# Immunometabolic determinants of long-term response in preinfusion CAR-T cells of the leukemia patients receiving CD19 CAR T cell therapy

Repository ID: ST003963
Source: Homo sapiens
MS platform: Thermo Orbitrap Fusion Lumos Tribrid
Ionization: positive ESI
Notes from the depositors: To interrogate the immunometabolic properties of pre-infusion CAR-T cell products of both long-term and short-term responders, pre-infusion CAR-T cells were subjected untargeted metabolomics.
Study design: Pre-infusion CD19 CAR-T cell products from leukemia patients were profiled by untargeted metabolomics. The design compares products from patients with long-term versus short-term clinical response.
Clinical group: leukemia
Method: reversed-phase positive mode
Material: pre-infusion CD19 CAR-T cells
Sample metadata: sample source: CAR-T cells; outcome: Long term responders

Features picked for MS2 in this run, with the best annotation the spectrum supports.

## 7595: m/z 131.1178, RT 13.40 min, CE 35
strong (>30%): 131.118 [C6H15N2O+ (precursor)]
medium (5-30%): 88.076 [C4H10NO+ loss of C2H5N] 93.037 70.065 [C4H8N+ loss of C2H7NO] 75.026
weak (<5%): 84.081 [C5H10N+ loss of CH5NO] 56.049 [C3H6N+ loss of C3H9NO] 129.102 113.107 [C6H13N2+ loss of H2O] 84.068
The ion is C6H15N2O+. Possibly formed in the source.

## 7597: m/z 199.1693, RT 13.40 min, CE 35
strong (>30%): 199.169 [C12H23O2+ (precursor)] 81.070 [C6H9+] 55.054 [C4H7+] 93.070 [C7H9+] 114.972 158.003 106.992 67.054 [C5H7+] 95.085 [C7H11+] 69.070 [C5H9+]
The ion is C12H23O2+.

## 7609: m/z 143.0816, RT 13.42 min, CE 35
strong (>30%): 87.092 [C4H11N2+ loss of C2O2] 115.087 [C5H11N2O+ loss of CO] 143.082 [C6H11N2O2+ (precursor)] 72.044 [C3H6NO+ loss of C3H5NO] 97.007
medium (5-30%): 120.024 71.060 [C3H7N2+ loss of C3H4O2] 78.997 115.123 55.054 [C4H7+ loss of C2H4N2O2]
The ion is C6H11N2O2+.
Possible structures for C6H10N2O2 [M+H]+ (probability): 16% piperazine-1,4-dicarbaldehyde, O=CN1CCN(C=O)CC1 | 9% 2-methyl-3-oxopiperazine-1-carbaldehyde, CC1C(=O)NCCN1C=O | 4% Cyclo(-Ala-Ala), CC1NC(=O)C(C)NC1=O | 71% other

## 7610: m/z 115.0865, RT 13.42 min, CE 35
strong (>30%): 87.092 [C4H11N2+ loss of CO]
medium (5-30%): 115.087 [C5H11N2O+ (precursor)] 69.070 55.054 [C4H7+ loss of CH4N2O] 72.044 [C3H6NO+ loss of C2H5N] 55.934 71.060 [C3H7N2+ loss of C2H4O] 59.049 [C3H7O+ loss of C2H4N2] 97.065 70.065 [C4H8N+ loss of CH3NO]
Likely formula C5H10N2O ([M+H]+, ion C5H11N2O+).
Possible structures for C5H10N2O [M+H]+ (probability): 11% 1-piperazinecarboxaldehyde, O=CN1CCNCC1 | 89% other

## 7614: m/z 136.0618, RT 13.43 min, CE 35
strong (>30%): 136.062 [C5H6N5+ (precursor)]
medium (5-30%): 119.035 [C5H3N4+ loss of NH3]
weak (<5%): 94.040 [C4H4N3+ loss of CH2N2] 92.024 [C4H2N3+ loss of CH4N2] 109.051 [C4H5N4+ loss of HCN] 67.029 [C3H3N2+ loss of C2H3N3] 91.054
Neutral formula C5H5N5 ([M+H]+); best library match Adenine, SMILES Nc1ncnc2[nH]cnc12.

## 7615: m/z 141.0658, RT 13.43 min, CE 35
strong (>30%): 141.066 [C6H9N2O2+ (precursor)] 97.040 [C4H5N2O+ loss of C2H4O] 123.055 [C6H7N2O+ loss of H2O]
medium (5-30%): 95.085 113.071 [C5H9N2O+ loss of CO] 117.966 67.054 [C5H7+ loss of CH2N2O2] 81.070 56.049 [C3H6N+ loss of C3H3NO2] 95.060 [C5H7N2+ loss of CH2O2]
The ion is C6H9N2O2+.

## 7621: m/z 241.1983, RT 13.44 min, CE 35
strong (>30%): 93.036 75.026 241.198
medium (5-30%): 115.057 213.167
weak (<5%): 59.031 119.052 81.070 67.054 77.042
Not annotated.

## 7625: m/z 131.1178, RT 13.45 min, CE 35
strong (>30%): 131.118 [C6H15N2O+ (precursor)]
medium (5-30%): 88.076 [C4H10NO+ loss of C2H5N] 93.037 70.065 [C4H8N+ loss of C2H7NO] 75.026
weak (<5%): 84.081 [C5H10N+ loss of CH5NO] 56.049 [C3H6N+ loss of C3H9NO] 129.102 113.107 [C6H13N2+ loss of H2O] 86.060 [C4H8NO+ loss of C2H7N]
The ion is C6H15N2O+. Possibly formed in the source.

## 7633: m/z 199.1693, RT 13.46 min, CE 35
strong (>30%): 81.070 [C6H9+] 199.170 [C12H23O2+ (precursor)] 55.054 [C4H7+] 93.070 [C7H9+] 114.972 57.070 [C4H9+] 67.054 [C5H7+] 107.086 [C8H11+ loss of C4H12O2] 71.049 [C4H7O+] 95.086 [C7H11+]
The ion is C12H23O2+.

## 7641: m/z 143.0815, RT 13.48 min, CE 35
strong (>30%): 87.092 [C4H11N2+ loss of C2O2] 115.087 [C5H11N2O+ loss of CO] 143.082 [C6H11N2O2+ (precursor)] 120.024 97.008 72.044 [C3H6NO+ loss of C3H5NO]
medium (5-30%): 71.060 [C3H7N2+ loss of C3H4O2] 115.123 55.054 [C4H7+ loss of C2H4N2O2] 125.071 [C6H9N2O+ loss of H2O]
The ion is C6H11N2O2+.
Possible structures for C6H10N2O2 [M+H]+ (probability): 16% piperazine-1,4-dicarbaldehyde, O=CN1CCN(C=O)CC1 | 9% 2-methyl-3-oxopiperazine-1-carbaldehyde, CC1C(=O)NCCN1C=O | 4% Cyclo(-Ala-Ala), CC1NC(=O)C(C)NC1=O | 71% other

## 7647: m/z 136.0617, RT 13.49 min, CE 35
strong (>30%): 136.062 [C5H6N5+ (precursor)]
medium (5-30%): 119.035 [C5H3N4+ loss of NH3]
weak (<5%): 94.040 [C4H4N3+ loss of CH2N2] 92.024 [C4H2N3+ loss of CH4N2] 67.029 [C3H3N2+ loss of C2H3N3] 109.051 [C4H5N4+ loss of HCN] 91.054 112.051
Adenine, C5H5N5, [M+H]+, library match (level 2). SMILES Nc1ncnc2[nH]cnc12

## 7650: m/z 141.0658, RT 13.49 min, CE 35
strong (>30%): 141.066 [C6H9N2O2+ (precursor)] 97.039 [C4H5N2O+ loss of C2H4O] 123.055 [C6H7N2O+ loss of H2O]
medium (5-30%): 95.085 113.071 [C5H9N2O+ loss of CO] 67.054 [C5H7+ loss of CH2N2O2] 117.966 56.049 [C3H6N+ loss of C3H3NO2] 81.070 85.076 [C4H9N2+ loss of C2O2]
The ion is C6H9N2O2+.
